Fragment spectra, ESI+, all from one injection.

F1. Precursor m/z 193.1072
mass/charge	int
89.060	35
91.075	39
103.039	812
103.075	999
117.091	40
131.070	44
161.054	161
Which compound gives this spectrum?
Likely formula C8H16O5 ([M+H]+, ion C8H17O5+). RT 182 s.

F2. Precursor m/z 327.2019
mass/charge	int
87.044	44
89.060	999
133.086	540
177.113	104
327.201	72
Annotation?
Assigned ions: 177.113 C8H17O4+, 89.060 C4H9O2+, 87.044 C4H7O2+. Composition C14H31O8+; not identified further. Class: Organooxygen compounds. RT 167 s.

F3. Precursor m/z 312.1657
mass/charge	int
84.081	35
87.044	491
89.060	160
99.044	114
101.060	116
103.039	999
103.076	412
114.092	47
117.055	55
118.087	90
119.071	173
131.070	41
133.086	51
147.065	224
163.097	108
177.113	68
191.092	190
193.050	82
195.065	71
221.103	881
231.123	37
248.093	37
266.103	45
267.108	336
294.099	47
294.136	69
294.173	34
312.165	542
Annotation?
Main product ions: 267.108 C10H19O8+, 221.103 C9H17O6+, 147.065 C6H11O4+, 103.076 C5H11O2+, 103.039 C4H7O3+, 87.044 C4H7O2+. Best ion formula, uncertain: C12H26NO8+. RT 156 s.

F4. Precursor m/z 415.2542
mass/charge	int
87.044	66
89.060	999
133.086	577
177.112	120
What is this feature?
Level 3: C18H38O10 | [M+H]+ | Nonaethylene glycol or isomer | O(CCOCCOCCO)CCOCCOCCOCCOCCOCCO. Compound class: Organic oxygen compounds > Organooxygen compounds. RT 201 s.

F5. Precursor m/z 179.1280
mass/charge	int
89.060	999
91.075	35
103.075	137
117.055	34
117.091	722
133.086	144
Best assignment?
Peaks explained: 117.091 C6H13O2+, 103.075 C5H11O2+, 89.060 C4H9O2+. Composition C8H19O4+; not identified further. RT 173 s.

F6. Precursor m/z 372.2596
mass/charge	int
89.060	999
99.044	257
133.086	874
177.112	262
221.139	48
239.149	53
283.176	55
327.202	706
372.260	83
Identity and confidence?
Likely formula C16H34O8 ([M+NH4]+, ion C16H38NO8+). RT 193 s.
Possible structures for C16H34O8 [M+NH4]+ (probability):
  CCOCCOCCOCCOCCOCCOCCOCCO, p=0.20
  other, p=0.80

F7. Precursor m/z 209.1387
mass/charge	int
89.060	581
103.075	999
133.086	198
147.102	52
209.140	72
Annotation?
Fragment formulas: 147.102 C7H15O3+, 103.075 C5H11O2+, 89.060 C4H9O2+. Composition C9H21O5+; not identified further. Class: Organooxygen compounds. RT 158 s.

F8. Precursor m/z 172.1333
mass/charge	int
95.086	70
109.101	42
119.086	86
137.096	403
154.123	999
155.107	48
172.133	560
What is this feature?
C9H17NO2, seen as [M+H]+. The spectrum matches gabapentin, C(=O)(O)CC1(CN)CCCCC1 (MSI level 2). RT 175 s.

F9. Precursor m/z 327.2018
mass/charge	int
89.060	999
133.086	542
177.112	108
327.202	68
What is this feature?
Fragment formulas: 177.112 C8H17O4+, 89.060 C4H9O2+. Composition C14H31O8+; not identified further. Class: Organooxygen compounds. RT 197 s.

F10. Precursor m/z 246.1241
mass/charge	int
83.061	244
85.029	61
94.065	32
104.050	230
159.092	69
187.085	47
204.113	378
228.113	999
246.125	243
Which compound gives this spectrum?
The precursor loses H2O (water) to 228.113, C2H2O (ketene) to 204.113. [M+H]+ of 4-Acetamidoantipyrine (C13H15N3O2); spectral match. c1ccc(-n2c(=O)c(NC(C)=O)c(C)n2C)cc1. (Organoheterocyclic compounds > Azoles). RT 195 s.

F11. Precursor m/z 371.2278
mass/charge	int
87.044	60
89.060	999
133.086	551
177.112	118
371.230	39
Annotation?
Composition C16H35O9+; not identified further. Class: Organooxygen compounds. RT 181 s.

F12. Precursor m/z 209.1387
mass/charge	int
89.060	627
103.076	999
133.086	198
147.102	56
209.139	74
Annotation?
Composition C9H21O5+; not identified further. RT 164 s.

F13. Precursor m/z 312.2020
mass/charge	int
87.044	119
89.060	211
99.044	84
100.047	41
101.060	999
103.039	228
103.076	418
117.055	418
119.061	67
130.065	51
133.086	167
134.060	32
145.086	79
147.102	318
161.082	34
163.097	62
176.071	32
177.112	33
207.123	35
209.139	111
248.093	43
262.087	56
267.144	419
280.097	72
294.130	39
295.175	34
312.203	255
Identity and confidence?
Likely formula C13H26O7 ([M+NH4]+, ion C13H30NO7+). RT 199 s.
Possible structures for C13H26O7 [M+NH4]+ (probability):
  COCCOCCOCCOCCOCCC(=O)OC, p=0.26
  other, p=0.74

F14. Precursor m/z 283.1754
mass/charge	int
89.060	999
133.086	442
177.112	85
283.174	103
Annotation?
Hexaethylene glycol, C12H26O7, [M+H]+, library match (level 2). SMILES OCCOCCOCCOCCOCCOCCO. RT 178 s.

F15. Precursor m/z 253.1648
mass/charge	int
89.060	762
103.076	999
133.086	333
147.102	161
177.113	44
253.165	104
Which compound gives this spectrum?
Composition C11H25O6+; not identified further. RT 197 s.

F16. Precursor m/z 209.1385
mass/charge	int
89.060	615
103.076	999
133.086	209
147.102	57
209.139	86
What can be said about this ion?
Composition C9H21O5+; not identified further. Class: Organooxygen compounds. RT 170 s.

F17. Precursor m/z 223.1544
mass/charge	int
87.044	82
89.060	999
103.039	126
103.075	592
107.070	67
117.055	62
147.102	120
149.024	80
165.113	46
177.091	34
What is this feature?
Assigned ions: 147.102 C7H15O3+, 103.075 C5H11O2+, 103.039 C4H7O3+, 89.060 C4H9O2+. Likely formula C10H22O5 ([M+H]+, ion C10H23O5+). Class: Organooxygen compounds. RT 187 s.
Possible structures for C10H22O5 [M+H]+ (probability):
  CC(O)COC(C)COCCOCCO (in silico), p=0.16
  2-[2-[2-(2-hydroxyethoxy)ethoxy]propoxy]propan-1-ol, CC(CO)OCC(C)OCCOCCO, p=0.08
  CC(CO)OC(C)COCCOCCO (in silico), p=0.03
  other, p=0.73

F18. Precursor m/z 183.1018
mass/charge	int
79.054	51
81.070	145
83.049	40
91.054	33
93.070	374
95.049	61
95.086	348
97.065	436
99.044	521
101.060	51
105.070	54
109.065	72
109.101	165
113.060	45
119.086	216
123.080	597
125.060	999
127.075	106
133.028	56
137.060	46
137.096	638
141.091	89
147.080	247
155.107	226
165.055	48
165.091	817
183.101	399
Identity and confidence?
Peaks explained: 165.091 C10H13O2+, 125.060 C7H9O2+. Composition C10H15O3+; not identified further. RT 188 s.

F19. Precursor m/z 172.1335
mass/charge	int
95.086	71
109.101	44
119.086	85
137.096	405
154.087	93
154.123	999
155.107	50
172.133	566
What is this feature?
Fragments: 154.123 C9H16NO+, 137.096 C9H13O+. [M+H]+, C9H17NO2, NCC1(CC(=O)O)CCCCC1, gabapentin [level 2]. Class: Carboxylic acids and derivatives. RT 162 s.

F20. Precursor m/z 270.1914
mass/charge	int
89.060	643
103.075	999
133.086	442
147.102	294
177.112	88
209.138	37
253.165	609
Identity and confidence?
[M+NH4]+ of C11H24O6: 2,5,8,11,14-Pentaoxahexadecan-16-ol, COCCOCCOCCOCCOCCO. Class: Organooxygen compounds. RT 191 s.
Possible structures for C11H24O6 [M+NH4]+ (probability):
  2,5,8,11,14-Pentaoxahexadecan-16-ol, COCCOCCOCCOCCOCCO, p=0.95
  other, p=0.05

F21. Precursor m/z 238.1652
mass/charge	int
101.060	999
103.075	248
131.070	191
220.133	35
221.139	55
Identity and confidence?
Likely formula C10H20O5 ([M+NH4]+, ion C10H24NO5+). RT 195 s.
Possible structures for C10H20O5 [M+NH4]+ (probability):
  ethyl 3-[2-(2-methoxyethoxy)ethoxy]propanoate, CCOC(=O)CCOCCOCCOC, p=0.06
  1-[2-[2-(2-methoxyethoxy)ethoxy]ethoxy]propan-2-one, COCCOCCOCCOCC(C)=O (in silico), p=0.04
  other, p=0.90

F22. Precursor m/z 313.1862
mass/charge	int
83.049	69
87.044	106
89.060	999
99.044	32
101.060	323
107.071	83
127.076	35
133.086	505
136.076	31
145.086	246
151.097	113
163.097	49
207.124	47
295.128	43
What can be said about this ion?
Likely formula C13H28O8 ([M+H]+, ion C13H29O8+). RT 159 s.

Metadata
Source given for the study: environmental samples
Acquired on: Q Exactive
Sample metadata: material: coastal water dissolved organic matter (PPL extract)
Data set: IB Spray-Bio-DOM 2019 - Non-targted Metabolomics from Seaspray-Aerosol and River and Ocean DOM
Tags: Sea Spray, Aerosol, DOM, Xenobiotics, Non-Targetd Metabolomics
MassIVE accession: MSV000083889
